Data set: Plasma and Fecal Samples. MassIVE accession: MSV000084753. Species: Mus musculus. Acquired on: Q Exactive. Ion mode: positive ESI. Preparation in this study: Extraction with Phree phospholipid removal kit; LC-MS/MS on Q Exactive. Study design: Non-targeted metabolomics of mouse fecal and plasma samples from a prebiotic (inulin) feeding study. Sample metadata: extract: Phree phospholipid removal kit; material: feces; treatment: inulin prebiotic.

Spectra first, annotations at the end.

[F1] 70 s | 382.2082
83.0498 ... 4 = C5H7O+ | 85.0291 ... 13 = C4H5O2+ | 97.0290 ... 5 = C5H5O2+ | 105.0704 ... 11 = C8H9+ | 122.0968 ... 9 = C8H12N+ | 146.0813 ... 8 = C6H12NO3+ | 156.0770 ... 5 | 163.0343 ... 5 | 184.1337 ... 6 = C10H18NO2+ | 202.1440 ... 100 = C10H20NO3+ | 214.1437 ... 9 = C11H20NO3+ | 220.1551 ... 10 = C10H22NO4+ | 232.1545 ... 37 = C11H22NO4+ | 264.0822 ... 19 | 346.1862 ... 5 = C16H28NO7+ (loss of 2 H2O) | 364.1967 ... 83 = C16H30NO8+ (loss of H2O) | 382.2064 ... 21 = C16H32NO9+ (precursor)
[F2] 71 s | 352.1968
86.0970 ... 6 = C5H12N+ | 105.0704 ... 6 = C8H9+ | 122.0969 ... 6 = C8H12N+ | 146.0813 ... 9 = C6H12NO3+ | 184.1335 ... 11 = C10H18NO2+ | 190.0502 ... 6 = C10H8NO3+ | 202.1440 ... 100 = C10H20NO3+ | 220.1545 ... 17 = C10H22NO4+ | 316.1751 ... 7 = C15H26NO6+ (loss of 2 H2O) | 334.1862 ... 75 = C15H28NO7+ (loss of H2O) | 352.1955 ... 22 = C15H30NO8+ (precursor)
[F3] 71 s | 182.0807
97.0290 ... 2 = C5H5O2+ (loss of C4H7NO) | 108.0449 ... 6 = C6H6NO+ (loss of C3H6O2) | 108.0813 ... 2 = C7H10N+ (loss of C2H2O3) | 112.0762 ... 6 = C6H10NO+ (loss of C3H2O2) | 114.0553 ... 3 = C5H8NO2+ (loss of C4H4O) | 119.0495 ... 4 = C8H7O+ (loss of CH5NO2) | 122.0604 ... 4 = C7H8NO+ (loss of C2H4O2) | 123.0444 ... 6 = C7H7O2+ (loss of C2H5NO) | 126.0553 ... 7 = C6H8NO2+ (loss of C3H4O) | 126.0915 ... 2 = C7H12NO+ (loss of C2O2) | 136.0760 ... 38 = C8H10NO+ (loss of CH2O2) | 140.0709 ... 4 = C7H10NO2+ (loss of C2H2O) | 147.0446 ... 3 = C9H7O2+ (loss of H2O + NH3) | 154.0864 ... 14 = C8H12NO2+ (loss of CO) | 164.0707 ... 17 = C9H10NO2+ (loss of H2O) | 164.1068 ... 3 | 165.0547 ... 9 = C9H9O3+ (loss of NH3) | 182.0813 ... 100 = C9H12NO3+ (precursor)
[F4] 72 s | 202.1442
86.0607 ... 4 = C4H8NO+ | 100.1126 ... 3 = C6H14N+ | 114.0554 ... 7 = C5H8NO2+ (loss of C5H12O) | 116.0346 ... 2 = C4H6NO3+ (loss of C6H14) | 116.0710 ... 4 = C5H10NO2+ (loss of C5H10O) | 124.0759 ... 2 = C7H10NO+ (loss of C3H10O2) | 128.0709 ... 6 = C6H10NO2+ (loss of C4H10O) | 130.1229 ... 6 = C7H16NO+ (loss of C3H4O2) | 132.0657 ... 4 = C5H10NO3+ (loss of C5H10) | 142.0865 ... 3 = C7H12NO2+ (loss of C3H8O) | 142.1228 ... 5 = C8H16NO+ (loss of C2H4O2) | 146.0813 ... 33 = C6H12NO3+ (loss of C4H8) | 156.1020 ... 3 = C8H14NO2+ (loss of C2H6O) | 156.1385 ... 2 = C9H18NO+ (loss of CH2O2) | 174.0552 ... 5 | 184.0975 ... 5 | 184.1334 ... 16 = C10H18NO2+ (loss of H2O) | 202.1440 ... 100 = C10H20NO3+ (precursor)
[F5] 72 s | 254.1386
105.0704 ... 74 = C8H9+ | 134.0966 ... 25 = C9H12N+ | 164.1072 ... 5 = C10H14NO+ (loss of C3H6O3) | 176.1072 ... 4 | 236.1283 ... 100 = C13H18NO3+ (loss of H2O) | 237.1599 ... 6 | 254.1392 ... 22 = C13H20NO4+ (precursor)
[F6] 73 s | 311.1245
84.0450 ... 25 = C4H6NO+ | 119.0496 ... 11 = C8H7O+ | 123.0444 ... 19 = C7H7O2+ | 130.0502 ... 14 = C5H8NO3+ | 136.0759 ... 84 = C8H10NO+ tyrosine immonium | 147.0442 ... 15 = C9H7O2+ | 165.0548 ... 100 = C9H9O3+ from *C(Cc1ccc(O)cc1)C(=O)O | 182.0814 ... 81 = C9H12NO3+ | 202.0864 ... 14 = C12H12NO2+ | 222.1127 ... 4 | 248.0919 ... 11 = C13H14NO4+ (loss of CH5NO2) | 294.0975 ... 11 = C14H16NO6+ (loss of NH3) | 311.1232 ... 15 = C14H19N2O6+ (precursor)
[F7] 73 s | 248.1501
116.0709 ... 6 = C5H10NO2+ | 130.1229 ... 7 = C7H16NO+ | 142.0502 ... 7 | 156.0656 ... 13 | 174.0764 ... 12 = C7H12NO4+ (loss of C4H10O) | 212.1283 ... 62 = C11H18NO3+ (loss of 2 H2O) | 230.1389 ... 100 = C11H20NO4+ (loss of H2O) | 230.1736 ... 20 | 248.1498 ... 29 = C11H22NO5+ (precursor)
[F8] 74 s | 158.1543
84.0813 ... 18 = C5H10N+ (loss of C4H10O) | 88.0762 ... 33 = C4H10NO+ (loss of C5H10) | 102.0917 ... 3 = C5H12NO+ (loss of C4H8) | 112.0760 ... 3 | 140.1434 ... 30 = C9H18N+ (loss of H2O) | 158.1539 ... 100 = C9H20NO+ (precursor)
[F9] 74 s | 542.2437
85.0290 ... 19 = C4H5O2+ | 97.0289 ... 23 = C5H5O2+ | 111.0449 ... 4 = C6H7O2+ | 115.0396 ... 7 = C5H7O3+ | 146.0813 ... 8 = C6H12NO3+ | 166.1234 ... 4 = C10H16NO+ | 184.1342 ... 5 = C10H18NO2+ | 202.1440 ... 100 = C10H20NO3+ | 220.1544 ... 22 = C10H22NO4+ | 232.1552 ... 5 = C11H22NO4+ | 334.1870 ... 6 = C15H28NO7+ | 524.2347 ... 47 = C22H38NO13+ (loss of H2O) | 542.2451 ... 19 = C22H40NO14+ (precursor)
[F10] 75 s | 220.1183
85.0654 ... 7 = C5H9O+ | 90.0555 ... 100 = C3H8NO2+ | 95.0496 ... 4 = C6H7O+ | 98.0241 ... 11 = C4H4NO2+ | 103.0758 ... 8 = C5H11O2+ from *C(O)C(C)(C)CO | 116.0345 ... 16 = C4H6NO3+ from *C(=O)NCCC(=O)O | 124.0759 ... 14 = C7H10NO+ (loss of C2H8O4) | 142.0864 ... 8 = C7H12NO2+ (loss of C2H6O3) | 146.0812 ... 9 | 184.0969 ... 29 = C9H14NO3+ (loss of 2 H2O) | 202.1075 ... 43 = C9H16NO4+ (loss of H2O) | 202.1437 ... 39 | 220.1180 ... 46 = C9H18NO5+ (precursor)
[F11] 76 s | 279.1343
91.0548 ... 6 = C7H7+ benzyl/tropylium | 114.0554 ... 4 = C5H8NO2+ from *N1CCCC1C(=O)O | 116.0710 ... 100 = C5H10NO2+ from *N1CCCC1C(=O)O | 119.0495 ... 7 = C8H7O+ | 136.0759 ... 100 = C8H10NO+ tyrosine immonium | 262.1072 ... 4 = C14H16NO4+ (loss of NH3) | 279.1335 ... 23 = C14H19N2O4+ (precursor)
[F12] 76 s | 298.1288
87.0321 ... 6 | 91.0548 ... 7 = C7H7+ | 105.0703 ... 13 = C8H9+ | 120.0811 ... 32 = C8H10N+ | 130.0654 ... 6 = C9H8N+ | 131.0579 ... 14 | 132.0810 ... 15 = C9H10N+ | 144.0809 ... 10 = C10H10N+ | 156.0809 ... 7 = C11H10N+ | 166.0864 ... 9 = C9H12NO2+ | 178.0861 ... 5 = C10H12NO2+ | 198.0915 ... 8 = C13H12NO+ | 216.1021 ... 10 = C13H14NO2+ (loss of CH6O4) | 234.1126 ... 79 = C13H16NO3+ (loss of CH2O2 + H2O) | 252.1229 ... 10 = C13H18NO4+ (loss of CH2O2) | 262.1075 ... 39 = C14H16NO4+ (loss of 2 H2O) | 280.1181 ... 100 = C14H18NO5+ (loss of H2O) | 298.1293 ... 6 = C14H20NO6+ (precursor)
[F13] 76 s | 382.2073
85.0291 ... 10 = C4H5O2+ | 97.0289 ... 6 = C5H5O2+ | 127.0397 ... 4 = C6H7O3+ | 134.0191 ... 7 | 138.0549 ... 5 = C7H8NO2+ | 146.0814 ... 9 = C6H12NO3+ | 156.0773 ... 5 | 166.1226 ... 4 = C10H16NO+ | 184.1329 ... 5 = C10H18NO2+ | 202.1440 ... 100 = C10H20NO3+ | 214.1444 ... 8 = C11H20NO3+ | 220.1548 ... 9 = C10H22NO4+ | 232.1546 ... 44 = C11H22NO4+ | 246.0714 ... 6 | 264.0821 ... 43 | 346.1864 ... 6 = C16H28NO7+ (loss of 2 H2O) | 364.1968 ... 87 = C16H30NO8+ (loss of H2O) | 382.2049 ... 24 = C16H32NO9+ (precursor)
[F14] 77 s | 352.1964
146.0813 ... 7 = C6H12NO3+ | 184.1335 ... 10 = C10H18NO2+ | 202.1441 ... 100 = C10H20NO3+ | 220.1547 ... 15 = C10H22NO4+ | 316.1761 ... 8 = C15H26NO6+ (loss of 2 H2O) | 334.1863 ... 69 = C15H28NO7+ (loss of H2O) | 352.1954 ... 22 = C15H30NO8+ (precursor)
[F15] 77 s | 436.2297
84.0451 ... 26 = C4H6NO+ | 86.0970 ... 6 = C5H12N+ | 96.0450 ... 11 = C5H6NO+ | 97.0290 ... 5 = C5H5O2+ | 98.0605 ... 10 = C5H8NO+ | 126.0553 ... 100 = C6H8NO2+ | 127.0392 ... 6 = C6H7O3+ | 132.1021 ... 15 = C6H14NO2+ | 138.0552 ... 50 = C7H8NO2+ | 144.0657 ... 53 = C6H10NO3+ | 168.0657 ... 15 = C8H10NO3+ | 186.0763 ... 55 = C8H12NO4+ | 187.1443 ... 21 = C9H19N2O2+ | 204.0869 ... 59 = C8H14NO5+ | 215.1393 ... 10 = C10H19N2O3+ | 233.1498 ... 78 = C10H21N2O4+ | 264.0817 ... 13 | 436.2341 ... 5 = C18H34N3O9+ (precursor)
[F16] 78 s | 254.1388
105.0703 ... 64 = C8H9+ | 134.0966 ... 18 = C9H12N+ | 236.1282 ... 100 = C13H18NO3+ (loss of H2O) | 254.1386 ... 18 = C13H20NO4+ (precursor)
[F17] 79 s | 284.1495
105.0704 ... 32 = C8H9+ | 134.0967 ... 22 = C9H12N+ | 248.1284 ... 12 = C14H18NO3+ (loss of 2 H2O) | 266.1389 ... 100 = C14H20NO4+ (loss of H2O) | 284.1499 ... 8 = C14H22NO5+ (precursor)
[F18] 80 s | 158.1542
84.0813 ... 19 = C5H10N+ (loss of C4H10O) | 88.0762 ... 30 = C4H10NO+ (loss of C5H10) | 102.0917 ... 3 = C5H12NO+ (loss of C4H8) | 140.1434 ... 31 = C9H18N+ (loss of H2O) | 158.1539 ... 100 = C9H20NO+ (precursor)
[F19] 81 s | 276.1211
86.0971 ... 19 = C5H12N+ | 112.9915 ... 8 | 113.0213 ... 36 = C3H6NaO3+ | 117.0662 ... 6 | 132.1021 ... 14 = C6H14NO2+ | 143.0315 ... 11 = C4H8NaO4+ | 143.1178 ... 8 | 144.0784 ... 14 = C8H11NNa+ | 145.0608 ... 10 | 186.0891 ... 100 = C10H13NNaO+ (loss of C3H6O3) | 189.1236 ... 10 | 207.0003 ... 7 | 216.0997 ... 12 = C11H15NNaO2+ (loss of C2H4O2) | 225.0107 ... 11 | 240.1002 ... 7 | 258.0650 ... 6 | 259.1450 ... 6 | 276.1210 ... 35 = C13H19NNaO4+ (precursor)
[F20] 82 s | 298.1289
87.0321 ... 6 | 91.0549 ... 7 = C7H7+ | 105.0704 ... 18 = C8H9+ | 120.0811 ... 32 = C8H10N+ | 130.0653 ... 6 = C9H8N+ | 131.0580 ... 14 | 132.0810 ... 15 = C9H10N+ | 134.0967 ... 7 | 144.0809 ... 9 = C10H10N+ | 156.0810 ... 6 = C11H10N+ | 166.0865 ... 10 = C9H12NO2+ | 198.0914 ... 7 = C13H12NO+ | 216.1021 ... 11 = C13H14NO2+ (loss of CH6O4) | 234.1127 ... 73 = C13H16NO3+ (loss of CH2O2 + H2O) | 252.1229 ... 10 = C13H18NO4+ (loss of CH2O2) | 262.1075 ... 41 = C14H16NO4+ (loss of 2 H2O) | 280.1181 ... 100 = C14H18NO5+ (loss of H2O) | 298.1294 ... 14 = C14H20NO6+ (precursor)

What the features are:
F1 (382.2082): C16H32NO9+; most likely C16H31NO9 as [M+H]+. No structure assigned. Class: Organooxygen compounds.
F2 (352.1968): C15H30NO8+; most likely C15H29NO8 as [M+H]+. No structure assigned.
F3 (182.0807): The ion is C9H12NO3+.
F4 (202.1442): The ion is C10H20NO3+.
F5 (254.1386): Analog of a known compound (OCC(O)C(O)C(O)CNCCc1ccccc1); mass difference -2.0157, -H2. Likely C13H19NO4, observed as [M+H]+. Reads as two fewer hydrogens (one more ring or double bond).
F6 (311.1245): Putatively Glutamyltyrosine (C14H18N2O6, [M+H]+): NC(CCC(O)=NC(Cc1ccc(O)cc1)C(=O)O)C(=O)O. Belongs to Carboxylic acids and derivatives.
F7 (248.1501): C11H22NO5+; most likely C11H21NO5 as [M+H]+. No structure assigned.
F8 (158.1543): C9H20NO+; most likely C9H19NO as [M+H]+. No structure assigned.
Candidates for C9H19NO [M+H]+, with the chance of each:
  N-pentylbutanamide, CCCCCNC(=O)CCC (10%)
  other (90%)
F9 (542.2437): C22H40NO14+; most likely C22H39NO14 as [M+H]+. No structure assigned. Class: Organooxygen compounds.
F10 (220.1183): [M+H]+, C9H17NO5, CC(C)(CO)C(O)C(=O)NCCC(=O)O, pantothenic acid [level 2]. Compound class: Organic oxygen compounds > Organooxygen compounds.
F11 (279.1343): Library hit: tyrosyl-proline; C14H18N2O4; [M+H]+; NC(Cc1ccc(O)cc1)C(=O)N1CCCC1C(=O)O. Belongs to Organic acids and derivatives > Carboxylic acids and derivatives.
F12 (298.1288): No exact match. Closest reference: a known compound, O=CC(NC(Cc1ccccc1)C(=O)O)C(O)C(O)C(O)CO ([M+H]+ 328.1391), shifted by -30.0106 (-CH2O). So [M+H]+ of C14H19NO6. The link is tentative.
F13 (382.2073): C16H32NO9+; most likely C16H31NO9 as [M+H]+. No structure assigned. Class: Organooxygen compounds.
F14 (352.1964): C15H30NO8+; most likely C15H29NO8 as [M+H]+. No structure assigned.
F15 (436.2297): C18H34N3O9+; most likely C18H33N3O9 as [M+H]+. No structure assigned. Class: Organooxygen compounds.
Candidates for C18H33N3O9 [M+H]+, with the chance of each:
  CC(=O)NC1C(OC(C)C(N)C(=O)NC(CC(C)C)C(=O)O)OC(CO)C(O)C1O (in silico) (10%)
  CCC(C)C(NC(=O)C(N)C(C)OC1OC(CO)C(O)C(O)C1NC(C)=O)C(=O)O (in silico) (6%)
  other (84%)
F16 (254.1388): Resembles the [M+H]+ spectrum of a known compound (OCC(O)C(O)C(O)CNCCc1ccccc1, m/z 256.1543); the precursor differs by -H2. Likely C13H19NO4, observed as [M+H]+. Reads as two fewer hydrogens (one more ring or double bond).
F17 (284.1495): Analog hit: a known compound | OCC(O)C(O)C(O)C(CO)NCCc1ccccc1 | [M+H]+ | delta -2.0157 | -H2. Formula C14H21NO5, [M+H]+. Probably two fewer hydrogens (one more ring or double bond); the site is not known.
F18 (158.1542): C9H20NO+; most likely C9H19NO as [M+H]+. No structure assigned.
Candidates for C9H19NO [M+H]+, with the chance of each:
  N-pentylbutanamide, CCCCCNC(=O)CCC (10%)
  other (90%)
F19 (276.1211): C13H19NNaO4+; most likely C13H19NO4 as [M+Na]+. No structure assigned. Class: Benzene and substituted derivatives.
F20 (298.1289): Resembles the [M+H]+ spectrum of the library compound (O=CC(NC(Cc1ccccc1)C(=O)O)C(O)C(O)C(O)CO, m/z 328.1391); the precursor differs by -CH2O. Likely C14H19NO6, observed as [M+H]+. Treat the relationship as a lead only.
